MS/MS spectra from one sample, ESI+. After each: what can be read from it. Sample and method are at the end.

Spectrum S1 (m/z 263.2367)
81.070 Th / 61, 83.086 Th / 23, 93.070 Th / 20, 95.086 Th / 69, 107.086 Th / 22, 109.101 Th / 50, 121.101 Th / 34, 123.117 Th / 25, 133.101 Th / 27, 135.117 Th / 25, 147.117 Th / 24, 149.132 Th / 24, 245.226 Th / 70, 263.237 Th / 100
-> The ion is C18H31O+. Class: Fatty Acyls. Elutes at 438 s.
Assigned peaks: m/z 81.070 C6H9+ | m/z 83.086 C6H11+ | m/z 93.070 C7H9+ | m/z 95.086 C7H11+ | m/z 107.086 C8H11+ | m/z 109.101 C8H13+ | m/z 121.101 C9H13+ | m/z 133.101 C10H13+ | m/z 135.117 C10H15+ | m/z 147.117 C11H15+ | m/z 149.132 C11H17+ | m/z 245.226 C18H29+ (loss of H2O) | m/z 263.237 C18H31O+ (precursor)

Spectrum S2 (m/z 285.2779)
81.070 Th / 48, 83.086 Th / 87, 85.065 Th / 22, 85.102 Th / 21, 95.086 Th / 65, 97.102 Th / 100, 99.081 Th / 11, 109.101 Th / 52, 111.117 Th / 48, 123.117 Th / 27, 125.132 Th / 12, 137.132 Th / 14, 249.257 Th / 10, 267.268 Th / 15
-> The ion is C18H37O2+. Class: Fatty Acyls. Elutes at 438 s.
Assigned peaks: m/z 81.070 C6H9+ | m/z 83.086 C6H11+ | m/z 85.065 C5H9O+ | m/z 85.102 C6H13+ | m/z 95.086 C7H11+ | m/z 97.102 C7H13+ | m/z 99.081 C6H11O+ | m/z 109.101 C8H13+ | m/z 111.117 C8H15+ | m/z 125.132 C9H17+ | m/z 137.132 C10H17+ | m/z 249.257 C18H33+ (loss of 2 H2O) | m/z 267.268 C18H35O+ (loss of H2O)

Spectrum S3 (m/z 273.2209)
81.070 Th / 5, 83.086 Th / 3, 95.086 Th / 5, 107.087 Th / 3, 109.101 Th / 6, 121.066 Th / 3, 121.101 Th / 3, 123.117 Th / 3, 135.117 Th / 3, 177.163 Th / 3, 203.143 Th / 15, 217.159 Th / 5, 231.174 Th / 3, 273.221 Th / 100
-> The ion is C19H29O+. Elutes at 439 s.
Assigned peaks: m/z 81.070 C6H9+ | m/z 83.086 C6H11+ | m/z 95.086 C7H11+ | m/z 109.101 C8H13+ | m/z 121.101 C9H13+ | m/z 135.117 C10H15+ | m/z 177.163 C13H21+ (loss of C6H8O) | m/z 203.143 C14H19O+ (loss of C5H10) | m/z 217.159 C15H21O+ (loss of C4H8) | m/z 231.174 C16H23O+ (loss of C3H6) | m/z 273.221 C19H29O+ (precursor)

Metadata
MS platform: Q Exactive
Preparation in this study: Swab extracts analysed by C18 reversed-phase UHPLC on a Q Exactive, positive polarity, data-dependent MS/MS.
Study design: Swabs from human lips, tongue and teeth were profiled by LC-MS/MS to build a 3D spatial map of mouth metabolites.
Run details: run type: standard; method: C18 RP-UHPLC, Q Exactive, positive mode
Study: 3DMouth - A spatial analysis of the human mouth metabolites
Tags: Human, Swab, Mouth, Teeth
Accession: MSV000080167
